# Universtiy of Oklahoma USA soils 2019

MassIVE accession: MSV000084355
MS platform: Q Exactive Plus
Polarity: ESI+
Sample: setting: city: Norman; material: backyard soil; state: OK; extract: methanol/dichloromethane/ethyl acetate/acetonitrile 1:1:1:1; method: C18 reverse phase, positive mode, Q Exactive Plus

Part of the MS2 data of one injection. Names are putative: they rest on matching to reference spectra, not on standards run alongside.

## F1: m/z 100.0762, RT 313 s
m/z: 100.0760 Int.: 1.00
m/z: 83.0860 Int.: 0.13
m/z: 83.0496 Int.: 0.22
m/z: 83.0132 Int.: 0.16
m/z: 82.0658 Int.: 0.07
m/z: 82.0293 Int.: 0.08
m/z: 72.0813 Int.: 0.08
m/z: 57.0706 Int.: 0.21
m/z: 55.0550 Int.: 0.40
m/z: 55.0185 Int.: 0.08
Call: Likely formula C5H9NO ([M+H]+, ion C5H10NO+).
Peaks:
- m/z 55.0185 C3H3O+ (C2H7N lost)
- m/z 55.0550 C4H7+ (CH3NO lost)
- m/z 57.0706 C4H9+ (HNCO lost)
- m/z 72.0813 C4H10N+ (CO lost)
- m/z 82.0658 C5H8N+ (H2O lost)
- m/z 83.0496 C5H7O+ (NH3 lost)
- m/z 100.0760 precursor

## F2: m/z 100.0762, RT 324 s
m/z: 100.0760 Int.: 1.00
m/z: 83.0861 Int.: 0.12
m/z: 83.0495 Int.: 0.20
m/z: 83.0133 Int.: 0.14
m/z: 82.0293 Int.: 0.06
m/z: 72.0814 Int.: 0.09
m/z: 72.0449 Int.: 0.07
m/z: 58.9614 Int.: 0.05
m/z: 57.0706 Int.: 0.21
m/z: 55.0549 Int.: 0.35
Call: Composition C5H10NO+; not identified further.
Peaks:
- m/z 55.0549 C4H7+ (CH3NO lost)
- m/z 57.0706 C4H9+ (HNCO lost)
- m/z 72.0449 C3H6NO+ (C2H4 lost)
- m/z 72.0814 C4H10N+ (CO lost)
- m/z 83.0495 C5H7O+ (NH3 lost)
- m/z 100.0760 precursor

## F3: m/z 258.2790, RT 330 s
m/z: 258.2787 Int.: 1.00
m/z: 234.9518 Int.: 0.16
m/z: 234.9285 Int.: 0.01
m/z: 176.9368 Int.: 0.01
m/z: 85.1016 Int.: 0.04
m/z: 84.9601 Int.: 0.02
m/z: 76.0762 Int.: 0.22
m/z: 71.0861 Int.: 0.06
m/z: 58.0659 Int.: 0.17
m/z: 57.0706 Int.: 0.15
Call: Likely formula C16H35NO ([M+H]+, ion C16H36NO+).
Peaks:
- m/z 57.0706 C4H9+
- m/z 58.0659 C3H8N+
- m/z 71.0861 C5H11+
- m/z 76.0762 C3H10NO+
- m/z 85.1016 C6H13+
- m/z 258.2787 precursor
Possible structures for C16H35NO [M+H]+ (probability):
- 0.18 2-[methyl(tridecyl)amino]ethanol, CCCCCCCCCCCCCN(C)CCO
- 0.82 something else

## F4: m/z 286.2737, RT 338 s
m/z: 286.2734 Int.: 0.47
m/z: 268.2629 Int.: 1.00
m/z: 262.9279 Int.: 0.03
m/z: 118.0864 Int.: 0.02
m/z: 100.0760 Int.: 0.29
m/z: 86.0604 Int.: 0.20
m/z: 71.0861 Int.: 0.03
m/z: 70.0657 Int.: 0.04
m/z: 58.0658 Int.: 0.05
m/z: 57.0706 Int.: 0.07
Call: Likely formula C17H35NO2 ([M+H]+, ion C17H36NO2+).
Peaks:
- m/z 57.0706 C4H9+
- m/z 58.0658 C3H8N+
- m/z 70.0657 C4H8N+
- m/z 86.0604 C4H8NO+
- m/z 100.0760 C5H10NO+
- m/z 268.2629 C17H34NO+ (H2O lost)
- m/z 286.2734 precursor

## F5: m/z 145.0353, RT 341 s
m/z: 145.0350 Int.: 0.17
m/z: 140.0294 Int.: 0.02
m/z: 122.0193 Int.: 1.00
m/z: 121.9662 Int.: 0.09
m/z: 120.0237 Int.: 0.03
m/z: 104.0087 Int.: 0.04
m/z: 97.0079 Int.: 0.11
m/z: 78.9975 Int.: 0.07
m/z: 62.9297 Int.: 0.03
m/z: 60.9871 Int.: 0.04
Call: Unassigned.

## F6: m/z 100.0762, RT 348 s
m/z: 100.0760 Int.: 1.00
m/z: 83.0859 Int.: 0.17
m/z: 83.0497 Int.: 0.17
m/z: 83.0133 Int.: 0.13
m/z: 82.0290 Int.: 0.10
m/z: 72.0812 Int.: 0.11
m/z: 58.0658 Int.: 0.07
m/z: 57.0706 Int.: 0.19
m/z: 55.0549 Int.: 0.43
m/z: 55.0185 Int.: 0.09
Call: Likely formula C5H9NO ([M+H]+, ion C5H10NO+).
Peaks:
- m/z 55.0185 C3H3O+ (C2H7N lost)
- m/z 55.0549 C4H7+ (CH3NO lost)
- m/z 57.0706 C4H9+ (HNCO lost)
- m/z 58.0658 C3H8N+ (C2H2O lost)
- m/z 72.0812 C4H10N+ (CO lost)
- m/z 83.0497 C5H7O+ (NH3 lost)
- m/z 100.0760 precursor

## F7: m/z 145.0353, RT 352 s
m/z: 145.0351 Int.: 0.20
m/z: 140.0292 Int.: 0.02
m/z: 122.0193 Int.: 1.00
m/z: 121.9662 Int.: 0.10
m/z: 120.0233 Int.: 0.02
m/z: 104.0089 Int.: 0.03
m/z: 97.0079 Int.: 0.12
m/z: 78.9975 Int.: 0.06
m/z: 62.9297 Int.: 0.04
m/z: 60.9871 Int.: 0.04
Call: Not annotated.

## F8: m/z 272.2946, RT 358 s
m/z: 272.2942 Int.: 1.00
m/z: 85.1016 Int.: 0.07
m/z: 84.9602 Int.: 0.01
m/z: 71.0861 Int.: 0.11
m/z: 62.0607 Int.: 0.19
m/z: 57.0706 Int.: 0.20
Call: Likely formula C17H37NO ([M+H]+, ion C17H38NO+).
Peaks:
- m/z 57.0706 C4H9+
- m/z 62.0607 C2H8NO+
- m/z 71.0861 C5H11+
- m/z 85.1016 C6H13+
- m/z 272.2942 precursor
Possible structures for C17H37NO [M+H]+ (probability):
- 0.12 CCCCCCCCCCCCCC(C)NCCO (in silico)
- 0.10 2-pentadecoxyethanamine, CCCCCCCCCCCCCCCOCCN
- 0.78 something else

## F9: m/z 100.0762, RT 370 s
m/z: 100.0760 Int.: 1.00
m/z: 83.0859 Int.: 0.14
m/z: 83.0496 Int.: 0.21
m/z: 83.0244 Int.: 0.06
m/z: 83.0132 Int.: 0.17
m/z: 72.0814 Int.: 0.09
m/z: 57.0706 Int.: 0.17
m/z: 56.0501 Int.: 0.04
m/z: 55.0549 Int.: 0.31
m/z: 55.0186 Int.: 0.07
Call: Composition C5H10NO+; not identified further.
Peaks:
- m/z 55.0186 C3H3O+ (C2H7N lost)
- m/z 55.0549 C4H7+ (CH3NO lost)
- m/z 56.0501 C3H6N+ (C2H4O lost)
- m/z 57.0706 C4H9+ (HNCO lost)
- m/z 72.0814 C4H10N+ (CO lost)
- m/z 83.0496 C5H7O+ (NH3 lost)
- m/z 100.0760 precursor

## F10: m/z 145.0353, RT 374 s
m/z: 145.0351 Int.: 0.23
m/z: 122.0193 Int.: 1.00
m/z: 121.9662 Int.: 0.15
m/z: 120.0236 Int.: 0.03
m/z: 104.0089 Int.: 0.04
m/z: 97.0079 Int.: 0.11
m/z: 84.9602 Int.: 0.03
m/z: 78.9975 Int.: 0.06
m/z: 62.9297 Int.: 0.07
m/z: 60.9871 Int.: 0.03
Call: No annotation.

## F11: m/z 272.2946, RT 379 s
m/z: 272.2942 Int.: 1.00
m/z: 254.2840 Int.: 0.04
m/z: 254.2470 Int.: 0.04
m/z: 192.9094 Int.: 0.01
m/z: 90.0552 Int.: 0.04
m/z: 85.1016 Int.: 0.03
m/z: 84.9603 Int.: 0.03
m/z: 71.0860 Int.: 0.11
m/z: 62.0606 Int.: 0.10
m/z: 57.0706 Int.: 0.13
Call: Likely formula C17H37NO ([M+H]+, ion C17H38NO+).
Peaks:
- m/z 57.0706 C4H9+
- m/z 62.0606 C2H8NO+
- m/z 71.0860 C5H11+
- m/z 85.1016 C6H13+
- m/z 254.2840 C17H36N+ (H2O lost)
- m/z 272.2942 precursor
Possible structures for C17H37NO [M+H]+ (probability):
- 0.12 CCCCCCCCCCCCCC(C)NCCO (in silico)
- 0.10 2-pentadecoxyethanamine, CCCCCCCCCCCCCCCOCCN
- 0.78 something else

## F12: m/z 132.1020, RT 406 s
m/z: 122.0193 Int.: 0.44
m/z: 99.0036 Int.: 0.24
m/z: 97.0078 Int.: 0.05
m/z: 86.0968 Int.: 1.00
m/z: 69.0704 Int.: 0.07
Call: Likely formula C6H13NO2 ([M+H]+, ion C6H14NO2+).
Peaks:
- m/z 69.0704 C5H9+ (CH5NO2 lost)
- m/z 86.0968 C5H12N+ (CH2O2 lost)
Possible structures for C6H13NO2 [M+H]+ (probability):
- 0.30 Leucine, CC(C)CC(N)C(=O)O
- 0.13 Isoleucine, CCC(C)C(N)C(=O)O
- 0.03 Norleucine, CCCCC(N)C(=O)O
- 0.54 something else

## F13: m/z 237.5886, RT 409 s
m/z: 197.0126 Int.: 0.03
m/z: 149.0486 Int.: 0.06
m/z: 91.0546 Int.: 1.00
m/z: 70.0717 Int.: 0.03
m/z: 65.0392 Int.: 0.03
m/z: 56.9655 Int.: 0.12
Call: Unassigned.

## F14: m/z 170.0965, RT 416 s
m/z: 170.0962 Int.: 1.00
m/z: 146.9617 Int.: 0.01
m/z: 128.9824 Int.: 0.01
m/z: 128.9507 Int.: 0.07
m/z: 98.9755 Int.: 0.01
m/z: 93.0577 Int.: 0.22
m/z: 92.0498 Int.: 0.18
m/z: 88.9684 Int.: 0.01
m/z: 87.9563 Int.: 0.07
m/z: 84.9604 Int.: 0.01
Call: Composition C12H12N+; not identified further.
Peaks:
- m/z 92.0498 C6H6N+ (C6H6 lost)
- m/z 93.0577 C6H7N+•
- m/z 170.0962 precursor

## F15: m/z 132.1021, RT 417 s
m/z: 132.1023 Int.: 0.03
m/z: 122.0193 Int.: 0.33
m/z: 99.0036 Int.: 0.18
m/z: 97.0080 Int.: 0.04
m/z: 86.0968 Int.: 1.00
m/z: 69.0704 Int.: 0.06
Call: Likely formula C6H13NO2 ([M+H]+, ion C6H14NO2+).
Peaks:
- m/z 69.0704 C5H9+ (CH5NO2 lost)
- m/z 86.0968 C5H12N+ (CH2O2 lost)
- m/z 132.1023 precursor
Possible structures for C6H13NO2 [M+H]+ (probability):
- 0.30 Leucine, CC(C)CC(N)C(=O)O
- 0.13 Isoleucine, CCC(C)C(N)C(=O)O
- 0.03 Norleucine, CCCCC(N)C(=O)O
- 0.54 something else

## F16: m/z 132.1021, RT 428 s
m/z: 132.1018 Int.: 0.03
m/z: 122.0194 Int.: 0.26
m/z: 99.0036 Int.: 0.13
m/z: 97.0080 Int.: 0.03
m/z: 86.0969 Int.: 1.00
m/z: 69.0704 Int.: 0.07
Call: Likely formula C6H13NO2 ([M+H]+, ion C6H14NO2+). Class: Carboxylic acids and derivatives.
Peaks:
- m/z 69.0704 C5H9+ (CH5NO2 lost)
- m/z 86.0969 C5H12N+ (CH2O2 lost)
- m/z 132.1018 precursor
Possible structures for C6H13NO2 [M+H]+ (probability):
- 0.30 Leucine, CC(C)CC(N)C(=O)O
- 0.13 Isoleucine, CCC(C)C(N)C(=O)O
- 0.03 Norleucine, CCCCC(N)C(=O)O
- 0.54 something else

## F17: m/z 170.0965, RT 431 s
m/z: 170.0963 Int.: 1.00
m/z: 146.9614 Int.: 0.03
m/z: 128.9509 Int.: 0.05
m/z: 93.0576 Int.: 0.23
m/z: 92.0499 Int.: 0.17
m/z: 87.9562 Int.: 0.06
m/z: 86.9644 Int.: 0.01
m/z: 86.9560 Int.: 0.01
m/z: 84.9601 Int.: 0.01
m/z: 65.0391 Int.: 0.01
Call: Composition C12H12N+; not identified further.
Peaks:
- m/z 92.0499 C6H6N+ (C6H6 lost)
- m/z 93.0576 C6H7N+•
- m/z 170.0963 precursor

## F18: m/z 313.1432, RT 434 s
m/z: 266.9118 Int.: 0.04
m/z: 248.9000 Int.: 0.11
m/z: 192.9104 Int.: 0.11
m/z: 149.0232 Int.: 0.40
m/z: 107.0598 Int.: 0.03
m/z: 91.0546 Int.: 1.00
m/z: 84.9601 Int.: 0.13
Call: Benzyl butyl phthalate, CCCCOC(=O)c1ccccc1C(=O)OCc1ccccc1 or a close isomer (C19H20O4, [M+H]+).
Peaks:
- m/z 91.0546 C7H7+
- m/z 149.0232 C8H5O3+
Possible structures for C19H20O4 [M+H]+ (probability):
- 0.91 Benzyl butyl phthalate, CCCCOC(=O)c1ccccc1C(=O)OCc1ccccc1
- 0.09 something else

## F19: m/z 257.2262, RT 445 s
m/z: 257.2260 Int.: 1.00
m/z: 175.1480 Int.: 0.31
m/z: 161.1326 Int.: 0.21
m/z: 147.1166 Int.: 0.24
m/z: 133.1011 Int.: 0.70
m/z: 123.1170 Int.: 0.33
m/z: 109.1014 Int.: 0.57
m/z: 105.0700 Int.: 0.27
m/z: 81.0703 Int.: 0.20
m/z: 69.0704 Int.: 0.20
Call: Composition C19H29+; not identified further.
Peaks:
- m/z 69.0704 C5H9+
- m/z 81.0703 C6H9+
- m/z 105.0700 C8H9+
- m/z 109.1014 C8H13+
- m/z 123.1170 C9H15+
- m/z 133.1011 C10H13+
- m/z 147.1166 C11H15+
- m/z 161.1326 C12H17+ (C7H12 lost)
- m/z 175.1480 C13H19+ (C6H10 lost)
- m/z 257.2260 precursor

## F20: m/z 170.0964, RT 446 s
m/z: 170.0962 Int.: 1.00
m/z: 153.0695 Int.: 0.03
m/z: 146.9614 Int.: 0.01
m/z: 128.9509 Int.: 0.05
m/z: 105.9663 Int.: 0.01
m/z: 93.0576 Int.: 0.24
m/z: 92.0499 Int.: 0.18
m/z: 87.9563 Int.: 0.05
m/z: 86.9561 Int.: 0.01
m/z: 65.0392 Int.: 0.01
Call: Composition C12H12N+; not identified further.
Peaks:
- m/z 65.0392 C5H5+
- m/z 92.0499 C6H6N+ (C6H6 lost)
- m/z 93.0576 C6H7N+•
- m/z 153.0695 C12H9+ (NH3 lost)
- m/z 170.0962 precursor

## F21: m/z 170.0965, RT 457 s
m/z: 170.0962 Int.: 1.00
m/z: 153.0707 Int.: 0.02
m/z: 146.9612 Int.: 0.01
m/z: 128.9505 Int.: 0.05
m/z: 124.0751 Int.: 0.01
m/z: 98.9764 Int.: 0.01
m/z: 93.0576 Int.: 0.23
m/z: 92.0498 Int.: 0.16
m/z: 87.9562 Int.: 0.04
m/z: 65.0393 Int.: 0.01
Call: Composition C12H12N+; not identified further. Class: Benzene and substituted derivatives.
Peaks:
- m/z 65.0393 C5H5+
- m/z 92.0498 C6H6N+ (C6H6 lost)
- m/z 93.0576 C6H7N+•
- m/z 153.0707 C12H9+ (NH3 lost)
- m/z 170.0962 precursor

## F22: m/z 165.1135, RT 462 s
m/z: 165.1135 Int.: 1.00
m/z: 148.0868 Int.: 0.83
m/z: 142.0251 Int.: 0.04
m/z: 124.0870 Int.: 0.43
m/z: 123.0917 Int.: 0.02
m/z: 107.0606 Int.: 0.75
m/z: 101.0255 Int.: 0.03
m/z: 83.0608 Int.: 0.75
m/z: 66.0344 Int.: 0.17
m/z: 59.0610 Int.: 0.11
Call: Composition C8H13N4+; not identified further.
Peaks:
- m/z 59.0610 C2H7N2+
- m/z 66.0344 C4H4N+ (C4H9N3 lost)
- m/z 83.0608 C4H7N2+ (C4H6N2 lost)
- m/z 107.0606 C6H7N2+ (C2H6N2 lost)
- m/z 124.0870 C6H10N3+ (C2H3N lost)
- m/z 148.0868 C8H10N3+ (NH3 lost)
- m/z 165.1135 precursor

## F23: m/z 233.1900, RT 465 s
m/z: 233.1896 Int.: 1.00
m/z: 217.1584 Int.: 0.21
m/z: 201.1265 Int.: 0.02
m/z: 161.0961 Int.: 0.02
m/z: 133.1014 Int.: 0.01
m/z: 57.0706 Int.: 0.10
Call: Likely formula C16H24O ([M+H]+, ion C16H25O+).
Peaks:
- m/z 57.0706 C4H9+
- m/z 133.1014 C10H13+
- m/z 161.0961 C11H13O+ (C5H12 lost)
- m/z 217.1584 C15H21O+ (CH4 lost)
- m/z 233.1896 precursor
Possible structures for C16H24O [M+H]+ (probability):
- 0.08 1-(3,5-ditert-butylphenyl)ethanone, CC(=O)c1cc(C(C)(C)C)cc(C(C)(C)C)c1
- 0.08 2,6-ditert-butyl-4-ethenylphenol, C=Cc1cc(C(C)(C)C)c(O)c(C(C)(C)C)c1
- 0.84 something else

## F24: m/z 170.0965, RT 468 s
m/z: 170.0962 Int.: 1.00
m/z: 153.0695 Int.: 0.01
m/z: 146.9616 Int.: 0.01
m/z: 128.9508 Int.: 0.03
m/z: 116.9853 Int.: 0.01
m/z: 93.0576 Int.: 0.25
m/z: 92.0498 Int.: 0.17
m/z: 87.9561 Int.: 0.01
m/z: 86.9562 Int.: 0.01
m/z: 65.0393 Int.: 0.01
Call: Composition C12H12N+; not identified further.
Peaks:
- m/z 65.0393 C5H5+
- m/z 92.0498 C6H6N+ (C6H6 lost)
- m/z 93.0576 C6H7N+•
- m/z 153.0695 C12H9+ (NH3 lost)
- m/z 170.0962 precursor

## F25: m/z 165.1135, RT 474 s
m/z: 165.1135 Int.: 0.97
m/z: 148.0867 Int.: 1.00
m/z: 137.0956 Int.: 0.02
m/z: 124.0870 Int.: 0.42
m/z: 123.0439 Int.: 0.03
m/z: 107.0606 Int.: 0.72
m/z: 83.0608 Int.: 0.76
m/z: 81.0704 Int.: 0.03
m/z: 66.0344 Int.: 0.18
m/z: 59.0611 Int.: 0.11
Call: Composition C8H13N4+; not identified further.
Peaks:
- m/z 59.0611 C2H7N2+
- m/z 66.0344 C4H4N+ (C4H9N3 lost)
- m/z 83.0608 C4H7N2+ (C4H6N2 lost)
- m/z 107.0606 C6H7N2+ (C2H6N2 lost)
- m/z 124.0870 C6H10N3+ (C2H3N lost)
- m/z 148.0867 C8H10N3+ (NH3 lost)
- m/z 165.1135 precursor

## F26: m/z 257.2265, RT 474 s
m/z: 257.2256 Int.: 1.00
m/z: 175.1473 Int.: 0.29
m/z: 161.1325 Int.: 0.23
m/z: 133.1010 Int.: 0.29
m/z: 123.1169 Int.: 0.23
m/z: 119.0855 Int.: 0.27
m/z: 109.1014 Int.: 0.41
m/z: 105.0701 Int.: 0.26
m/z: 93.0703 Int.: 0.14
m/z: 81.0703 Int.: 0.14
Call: Composition C19H29+; not identified further.
Peaks:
- m/z 81.0703 C6H9+
- m/z 93.0703 C7H9+
- m/z 105.0701 C8H9+
- m/z 109.1014 C8H13+
- m/z 119.0855 C9H11+
- m/z 123.1169 C9H15+
- m/z 133.1010 C10H13+
- m/z 161.1325 C12H17+ (C7H12 lost)
- m/z 175.1473 C13H19+ (C6H10 lost)
- m/z 257.2256 precursor

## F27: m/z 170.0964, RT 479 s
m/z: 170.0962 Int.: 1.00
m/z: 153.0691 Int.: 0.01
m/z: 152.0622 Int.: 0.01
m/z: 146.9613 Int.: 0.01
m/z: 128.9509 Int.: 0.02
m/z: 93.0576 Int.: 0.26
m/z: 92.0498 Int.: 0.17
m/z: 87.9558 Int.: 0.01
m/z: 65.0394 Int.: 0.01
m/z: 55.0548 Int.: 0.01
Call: Composition C12H12N+; not identified further.
Peaks:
- m/z 92.0498 C6H6N+ (C6H6 lost)
- m/z 93.0576 C6H7N+•
- m/z 170.0962 precursor

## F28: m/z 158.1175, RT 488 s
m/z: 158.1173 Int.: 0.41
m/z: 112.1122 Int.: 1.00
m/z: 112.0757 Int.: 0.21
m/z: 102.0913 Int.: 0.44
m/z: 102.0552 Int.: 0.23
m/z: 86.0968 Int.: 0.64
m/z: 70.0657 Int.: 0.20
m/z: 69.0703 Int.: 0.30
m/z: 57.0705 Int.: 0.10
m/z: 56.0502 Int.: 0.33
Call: Likely formula C8H15NO2 ([M+H]+, ion C8H16NO2+).
Peaks:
- m/z 56.0502 C3H6N+
- m/z 57.0705 C4H9+
- m/z 69.0703 C5H9+ (C3H7NO2 lost)
- m/z 70.0657 C4H8N+ (C4H8O2 lost)
- m/z 86.0968 C5H12N+ (C3H4O2 lost)
- m/z 102.0552 C4H8NO2+ (C4H8 lost)
- m/z 102.0913 C5H12NO+ (C3H4O lost)
- m/z 112.0757 C6H10NO+ (C2H6O lost)
- m/z 112.1122 C7H14N+ (CH2O2 lost)
- m/z 158.1173 precursor
Possible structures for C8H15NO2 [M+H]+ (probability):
- 0.13 2-(ethenylamino)-4-methylpentanoic acid, C=CNC(CC(C)C)C(=O)O
- 0.04 2-methyl-4-(2-methylpropyl)-1,3-oxazolidin-5-one, CC(C)CC1NC(C)OC1=O
- 0.83 something else

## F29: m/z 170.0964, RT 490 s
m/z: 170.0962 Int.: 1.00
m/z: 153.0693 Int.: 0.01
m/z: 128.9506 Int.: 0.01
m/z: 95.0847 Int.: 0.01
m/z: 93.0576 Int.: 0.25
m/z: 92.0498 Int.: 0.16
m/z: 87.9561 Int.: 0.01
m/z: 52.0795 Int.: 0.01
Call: Composition C12H12N+; not identified further.
Peaks:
- m/z 92.0498 C6H6N+ (C6H6 lost)
- m/z 93.0576 C6H7N+•
- m/z 170.0962 precursor

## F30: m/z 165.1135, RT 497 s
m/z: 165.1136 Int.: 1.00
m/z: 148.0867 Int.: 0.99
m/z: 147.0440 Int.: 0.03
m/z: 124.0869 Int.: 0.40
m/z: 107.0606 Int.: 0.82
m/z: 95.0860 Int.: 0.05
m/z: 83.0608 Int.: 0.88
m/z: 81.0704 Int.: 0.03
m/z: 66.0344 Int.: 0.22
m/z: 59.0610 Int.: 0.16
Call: Composition C8H13N4+; not identified further.
Peaks:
- m/z 59.0610 C2H7N2+
- m/z 66.0344 C4H4N+ (C4H9N3 lost)
- m/z 83.0608 C4H7N2+ (C4H6N2 lost)
- m/z 107.0606 C6H7N2+ (C2H6N2 lost)
- m/z 124.0869 C6H10N3+ (C2H3N lost)
- m/z 148.0867 C8H10N3+ (NH3 lost)
- m/z 165.1136 precursor

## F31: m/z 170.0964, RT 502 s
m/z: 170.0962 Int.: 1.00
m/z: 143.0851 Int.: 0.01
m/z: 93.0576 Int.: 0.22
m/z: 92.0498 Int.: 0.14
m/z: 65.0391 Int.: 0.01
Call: Composition C12H12N+; not identified further.
Peaks:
- m/z 65.0391 C5H5+
- m/z 92.0498 C6H6N+ (C6H6 lost)
- m/z 93.0576 C6H7N+•
- m/z 170.0962 precursor

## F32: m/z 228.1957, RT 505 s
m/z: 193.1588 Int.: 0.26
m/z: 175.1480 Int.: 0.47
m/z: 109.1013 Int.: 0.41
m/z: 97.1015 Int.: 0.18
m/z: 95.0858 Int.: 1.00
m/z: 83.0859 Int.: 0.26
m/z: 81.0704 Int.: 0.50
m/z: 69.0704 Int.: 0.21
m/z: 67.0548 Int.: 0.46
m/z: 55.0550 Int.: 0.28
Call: Composition C13H26NO2+; not identified further.
Peaks:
- m/z 55.0550 C4H7+
- m/z 67.0548 C5H7+
- m/z 69.0704 C5H9+
- m/z 81.0704 C6H9+
- m/z 83.0859 C6H11+
- m/z 95.0858 C7H11+
- m/z 97.1015 C7H13+
- m/z 109.1013 C8H13+
- m/z 175.1480 C13H19+ (2 H2O + NH3 lost)
- m/z 193.1588 C13H21O+ (H2O + NH3 lost)

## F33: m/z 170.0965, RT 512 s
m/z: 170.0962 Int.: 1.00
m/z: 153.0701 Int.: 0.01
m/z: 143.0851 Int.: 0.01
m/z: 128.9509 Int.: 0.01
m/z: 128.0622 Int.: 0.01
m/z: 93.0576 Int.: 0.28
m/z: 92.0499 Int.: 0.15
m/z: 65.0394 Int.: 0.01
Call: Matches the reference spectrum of Diphenylamine. Formula C12H11N, ion [M+H]+, structure c1ccc(Nc2ccccc2)cc1.
Peaks:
- m/z 65.0394 C5H5+
- m/z 92.0499 C6H6N+ from *Nc1ccccc1
- m/z 93.0576 C6H7N+•
- m/z 143.0851 C11H11+ (HCN lost)
- m/z 153.0701 C12H9+ (NH3 lost)
- m/z 170.0962 precursor

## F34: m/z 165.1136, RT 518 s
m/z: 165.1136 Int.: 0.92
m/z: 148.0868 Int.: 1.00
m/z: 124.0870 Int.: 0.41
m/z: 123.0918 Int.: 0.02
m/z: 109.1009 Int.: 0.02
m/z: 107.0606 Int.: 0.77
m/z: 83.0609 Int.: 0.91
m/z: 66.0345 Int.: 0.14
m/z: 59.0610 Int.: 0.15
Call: Composition C8H13N4+; not identified further.
Peaks:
- m/z 59.0610 C2H7N2+
- m/z 66.0345 C4H4N+ (C4H9N3 lost)
- m/z 83.0609 C4H7N2+ (C4H6N2 lost)
- m/z 107.0606 C6H7N2+ (C2H6N2 lost)
- m/z 124.0870 C6H10N3+ (C2H3N lost)
- m/z 148.0868 C8H10N3+ (NH3 lost)
- m/z 165.1136 precursor

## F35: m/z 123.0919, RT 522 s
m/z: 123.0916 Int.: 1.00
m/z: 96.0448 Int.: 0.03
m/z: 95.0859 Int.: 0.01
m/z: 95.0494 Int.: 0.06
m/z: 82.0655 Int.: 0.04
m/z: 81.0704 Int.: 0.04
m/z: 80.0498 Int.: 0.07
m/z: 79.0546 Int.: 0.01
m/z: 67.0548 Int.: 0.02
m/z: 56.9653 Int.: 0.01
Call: Composition C7H11N2+; not identified further.
Peaks:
- m/z 67.0548 C5H7+ (C2H4N2 lost)
- m/z 79.0546 C6H7+ (CH4N2 lost)
- m/z 80.0498 C5H6N+ (C2H5N lost)
- m/z 81.0704 C6H9+ (CH2N2 lost)
- m/z 82.0655 C5H8N+ (C2H3N lost)
- m/z 123.0916 precursor

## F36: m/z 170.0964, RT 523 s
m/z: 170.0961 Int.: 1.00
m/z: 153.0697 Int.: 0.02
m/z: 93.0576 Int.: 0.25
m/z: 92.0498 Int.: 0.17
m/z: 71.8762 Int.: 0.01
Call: Composition C12H12N+; not identified further.
Peaks:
- m/z 92.0498 C6H6N+ (C6H6 lost)
- m/z 93.0576 C6H7N+•
- m/z 153.0697 C12H9+ (NH3 lost)
- m/z 170.0961 precursor

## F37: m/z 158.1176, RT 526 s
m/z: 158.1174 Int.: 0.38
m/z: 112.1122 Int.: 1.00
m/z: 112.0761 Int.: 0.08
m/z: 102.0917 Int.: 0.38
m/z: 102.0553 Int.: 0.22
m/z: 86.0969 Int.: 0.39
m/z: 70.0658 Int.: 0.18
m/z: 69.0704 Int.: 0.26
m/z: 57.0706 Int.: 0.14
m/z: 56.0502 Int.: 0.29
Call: Likely formula C8H15NO2 ([M+H]+, ion C8H16NO2+).
Peaks:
- m/z 56.0502 C3H6N+
- m/z 57.0706 C4H9+
- m/z 69.0704 C5H9+ (C3H7NO2 lost)
- m/z 70.0658 C4H8N+ (C4H8O2 lost)
- m/z 86.0969 C5H12N+ (C3H4O2 lost)
- m/z 102.0553 C4H8NO2+ (C4H8 lost)
- m/z 102.0917 C5H12NO+ (C3H4O lost)
- m/z 112.0761 C6H10NO+ (C2H6O lost)
- m/z 112.1122 C7H14N+ (CH2O2 lost)
- m/z 158.1174 precursor
Possible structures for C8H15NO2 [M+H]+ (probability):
- 0.13 2-(ethenylamino)-4-methylpentanoic acid, C=CNC(CC(C)C)C(=O)O
- 0.04 2-methyl-4-(2-methylpropyl)-1,3-oxazolidin-5-one, CC(C)CC1NC(C)OC1=O
- 0.83 something else

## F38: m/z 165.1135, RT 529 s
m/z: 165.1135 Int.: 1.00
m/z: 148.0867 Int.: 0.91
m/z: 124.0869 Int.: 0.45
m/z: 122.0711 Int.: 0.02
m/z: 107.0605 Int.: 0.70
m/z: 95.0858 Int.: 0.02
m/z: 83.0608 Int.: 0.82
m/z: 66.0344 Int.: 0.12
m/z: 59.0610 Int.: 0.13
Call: Composition C8H13N4+; not identified further.
Peaks:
- m/z 59.0610 C2H7N2+
- m/z 66.0344 C4H4N+ (C4H9N3 lost)
- m/z 83.0608 C4H7N2+ (C4H6N2 lost)
- m/z 107.0605 C6H7N2+ (C2H6N2 lost)
- m/z 124.0869 C6H10N3+ (C2H3N lost)
- m/z 148.0867 C8H10N3+ (NH3 lost)
- m/z 165.1135 precursor
